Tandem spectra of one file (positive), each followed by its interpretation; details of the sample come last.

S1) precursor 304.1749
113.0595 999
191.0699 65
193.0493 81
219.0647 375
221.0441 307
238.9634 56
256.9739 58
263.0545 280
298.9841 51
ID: Ion C14H26NO6+, likely [M+NH4]+ of C14H22O6; structure open. Estimated probability 0.97. Retention 98 s.
Possible structures for C14H22O6 [M+NH4]+ (probability): C=C(C)C(=O)OCCOCCOCCOC(=O)C(=C)C, p=0.51; something else, p=0.49

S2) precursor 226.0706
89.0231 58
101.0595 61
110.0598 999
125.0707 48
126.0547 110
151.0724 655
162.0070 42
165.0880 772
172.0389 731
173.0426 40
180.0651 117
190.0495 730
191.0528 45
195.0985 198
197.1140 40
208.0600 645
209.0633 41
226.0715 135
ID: Ion C10H12NO5+, likely [M+H]+ of C10H11NO5; structure open. Estimated probability 0.99. Retention 98 s.
Possible structures for C10H11NO5 [M+H]+ (probability): O=C(O)CC(O)C(=O)Nc1ccccc1O (in silico), p=0.07; O=C(CC(O)C(=O)O)Nc1ccccc1O (in silico), p=0.03; something else, p=0.90

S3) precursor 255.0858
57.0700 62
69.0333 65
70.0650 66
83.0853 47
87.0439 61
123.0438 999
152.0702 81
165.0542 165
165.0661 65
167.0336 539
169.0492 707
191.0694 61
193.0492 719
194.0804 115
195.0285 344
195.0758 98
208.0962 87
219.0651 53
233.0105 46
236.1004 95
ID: Ion C12H15O6+, likely [M+H]+ of C12H14O6; structure open. Estimated probability 0.97. Retention 98 s.
Possible structures for C12H14O6 [M+H]+ (probability): CC(O)CC(=O)c1c(O)cc(O)cc1CC(=O)O (in silico), p=0.11; something else, p=0.89

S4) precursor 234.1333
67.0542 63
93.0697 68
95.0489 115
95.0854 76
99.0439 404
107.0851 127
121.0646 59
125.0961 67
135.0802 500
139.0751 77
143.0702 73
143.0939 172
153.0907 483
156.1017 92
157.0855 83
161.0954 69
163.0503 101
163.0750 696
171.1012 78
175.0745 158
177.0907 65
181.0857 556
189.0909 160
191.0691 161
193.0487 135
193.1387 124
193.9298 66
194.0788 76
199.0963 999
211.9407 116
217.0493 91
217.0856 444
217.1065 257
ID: Ion C10H20NO5+, likely [M+NH4]+ of C10H16O5; structure open. Estimated probability 0.98. Retention 99 s.

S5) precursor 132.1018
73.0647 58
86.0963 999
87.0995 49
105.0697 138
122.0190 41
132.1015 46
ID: Ion C6H14NO2+, likely [M+H]+ of C6H13NO2; structure open. Class: Carboxylic acids and derivatives. Estimated probability 1.00. Retention 100 s.
Possible structures for C6H13NO2 [M+H]+ (probability): Leucine, CC(C)CC(N)C(=O)O, p=0.15; Isoleucine, CCC(C)C(N)C(=O)O, p=0.04; Norleucine, CCCCC(N)C(=O)O, p=0.04; something else, p=0.77

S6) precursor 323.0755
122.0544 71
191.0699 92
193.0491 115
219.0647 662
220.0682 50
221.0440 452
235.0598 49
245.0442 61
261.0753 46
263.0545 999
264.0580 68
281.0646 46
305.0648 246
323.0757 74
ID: Ion C15H15O8+, likely [M+H]+ of C15H14O8; structure open. Estimated probability 0.97. Retention 101 s.
Possible structures for C15H14O8 [M+H]+ (probability): COc1cc(O)c(C(=O)O)c(C2=CC(=O)OC2(C)CC(=O)O)c1, p=0.16; COc1cc(O)c2c(c1)C1(CC(=O)OC1(C)CC(=O)O)OC2=O, p=0.04; COc1cc(O)c2c(c1)C1(CC(=O)O)OC(=O)CC1(C)OC2=O, p=0.04; something else, p=0.76

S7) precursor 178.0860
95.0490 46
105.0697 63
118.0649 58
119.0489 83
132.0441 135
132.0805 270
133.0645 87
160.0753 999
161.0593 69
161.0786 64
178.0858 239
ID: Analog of N-Methylanthranilic Acid (CNc1ccccc1C(=O)O); mass difference +26.0157, +C2H2. 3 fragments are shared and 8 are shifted. Formula C10H11NO2, [M+H]+. The scaffold is a hypothesis. Retention 101 s.

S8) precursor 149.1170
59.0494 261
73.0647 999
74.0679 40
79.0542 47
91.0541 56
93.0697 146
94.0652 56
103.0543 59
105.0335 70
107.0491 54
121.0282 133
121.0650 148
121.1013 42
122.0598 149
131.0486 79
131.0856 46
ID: Ion C7H17O3+, likely [M+H]+ of C7H16O3; structure open. Class: Organooxygen compounds. Estimated probability 0.92. Retention 102 s.

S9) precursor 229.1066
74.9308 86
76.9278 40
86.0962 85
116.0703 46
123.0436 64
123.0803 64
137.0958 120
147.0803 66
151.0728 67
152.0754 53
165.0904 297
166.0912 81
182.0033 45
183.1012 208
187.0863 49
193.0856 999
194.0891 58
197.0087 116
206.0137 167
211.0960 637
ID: Ion C11H17O5+, likely [M+H]+ of C11H16O5; structure open. Estimated probability 0.97. Retention 102 s.

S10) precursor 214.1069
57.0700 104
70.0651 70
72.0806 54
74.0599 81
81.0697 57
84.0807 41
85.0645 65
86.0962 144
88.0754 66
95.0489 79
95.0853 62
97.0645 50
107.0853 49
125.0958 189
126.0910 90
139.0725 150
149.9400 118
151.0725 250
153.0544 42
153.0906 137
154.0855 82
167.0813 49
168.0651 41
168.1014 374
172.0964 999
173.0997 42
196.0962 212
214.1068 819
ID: Composition C10H16NO4+; not identified further. Estimated probability 1.00. Retention 105 s.

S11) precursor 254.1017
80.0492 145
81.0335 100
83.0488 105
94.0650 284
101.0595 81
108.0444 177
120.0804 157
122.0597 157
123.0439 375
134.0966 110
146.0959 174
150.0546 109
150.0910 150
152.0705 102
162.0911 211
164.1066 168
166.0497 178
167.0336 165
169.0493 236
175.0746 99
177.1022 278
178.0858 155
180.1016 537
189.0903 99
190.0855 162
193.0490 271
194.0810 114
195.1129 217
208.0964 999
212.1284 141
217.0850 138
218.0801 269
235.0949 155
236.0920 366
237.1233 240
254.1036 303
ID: Composition C12H16NO5+; not identified further. Estimated probability 1.00. Retention 107 s.

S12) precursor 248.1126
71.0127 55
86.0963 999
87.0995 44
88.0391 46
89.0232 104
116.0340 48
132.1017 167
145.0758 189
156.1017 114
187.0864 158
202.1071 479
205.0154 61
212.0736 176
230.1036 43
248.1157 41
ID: Ion C10H18NO6+, likely [M+H]+ of C10H17NO6; structure open. Class: Carboxylic acids and derivatives. Estimated probability 0.94. Retention 109 s.
Possible structures for C10H17NO6 [M+H]+ (probability): CCC(C)C(NC(=O)CC(O)C(=O)O)C(=O)O, p=0.37; something else, p=0.63

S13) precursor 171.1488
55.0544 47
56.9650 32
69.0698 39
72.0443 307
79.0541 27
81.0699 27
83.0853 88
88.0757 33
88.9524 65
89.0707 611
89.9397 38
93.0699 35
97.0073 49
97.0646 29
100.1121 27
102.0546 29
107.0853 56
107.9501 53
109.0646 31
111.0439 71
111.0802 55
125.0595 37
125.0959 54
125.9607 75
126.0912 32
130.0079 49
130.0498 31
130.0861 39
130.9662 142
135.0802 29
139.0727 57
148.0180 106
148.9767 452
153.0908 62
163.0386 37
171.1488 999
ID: Composition C9H19N2O+; not identified further. Estimated probability 0.96. Retention 117 s.
Possible structures for C9H18N2O [M+H]+ (probability): 3-Cyclohexyl-1,1-dimethylurea, CN(C)C(=O)NC1CCCCC1, p=0.18; something else, p=0.82

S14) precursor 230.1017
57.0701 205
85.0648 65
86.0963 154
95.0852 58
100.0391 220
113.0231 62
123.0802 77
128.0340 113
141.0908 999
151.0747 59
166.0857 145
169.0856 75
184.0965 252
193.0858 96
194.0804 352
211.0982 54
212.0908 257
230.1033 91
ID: Ion C10H16NO5+, likely [M+H]+ of C10H15NO5; structure open. Estimated probability 0.81. Retention 117 s.

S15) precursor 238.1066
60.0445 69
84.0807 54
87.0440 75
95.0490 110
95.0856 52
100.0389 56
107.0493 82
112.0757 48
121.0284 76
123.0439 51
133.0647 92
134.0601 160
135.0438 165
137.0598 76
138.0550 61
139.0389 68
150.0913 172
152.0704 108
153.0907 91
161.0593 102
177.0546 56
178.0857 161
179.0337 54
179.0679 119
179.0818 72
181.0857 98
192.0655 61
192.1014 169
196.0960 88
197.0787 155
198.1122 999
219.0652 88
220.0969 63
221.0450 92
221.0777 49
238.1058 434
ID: Composition C12H16NO4+; not identified further. Estimated probability 0.98. Retention 117 s.

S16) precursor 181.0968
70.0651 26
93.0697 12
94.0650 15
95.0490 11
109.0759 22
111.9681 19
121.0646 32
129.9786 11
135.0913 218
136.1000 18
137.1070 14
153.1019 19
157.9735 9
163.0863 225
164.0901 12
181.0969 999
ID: Composition C9H13N2O2+; not identified further. May be an in-source fragment. Estimated probability 0.99. Retention 120 s.

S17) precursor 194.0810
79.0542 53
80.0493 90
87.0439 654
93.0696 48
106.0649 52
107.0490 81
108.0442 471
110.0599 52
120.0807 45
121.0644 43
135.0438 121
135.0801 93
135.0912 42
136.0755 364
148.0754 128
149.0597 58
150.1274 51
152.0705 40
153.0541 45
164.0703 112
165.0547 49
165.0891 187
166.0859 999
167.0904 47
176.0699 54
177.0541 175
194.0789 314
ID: Composition C10H12NO3+; not identified further. Estimated probability 0.99. Retention 120 s.

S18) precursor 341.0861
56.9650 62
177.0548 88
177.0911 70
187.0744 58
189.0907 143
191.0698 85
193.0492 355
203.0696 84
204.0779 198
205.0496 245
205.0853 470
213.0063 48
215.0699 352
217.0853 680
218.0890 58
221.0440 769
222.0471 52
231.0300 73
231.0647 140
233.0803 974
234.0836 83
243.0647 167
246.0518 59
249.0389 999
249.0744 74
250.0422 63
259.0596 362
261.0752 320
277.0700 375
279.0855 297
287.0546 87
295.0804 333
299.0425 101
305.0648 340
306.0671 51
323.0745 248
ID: Ion C15H17O9+, likely [M+H]+ of C15H16O9; structure open. Estimated probability 0.99. Retention 121 s.

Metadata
Sample origin: Alternaria
Instrument: Q Exactive
Time: 3 weeks
Extract: ethyl acetate
Method: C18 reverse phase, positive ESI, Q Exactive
Material: fungal culture extract
Title: Chemical and Genetic Fungal Diversity
Tags: LCMS, ALTERNARIA
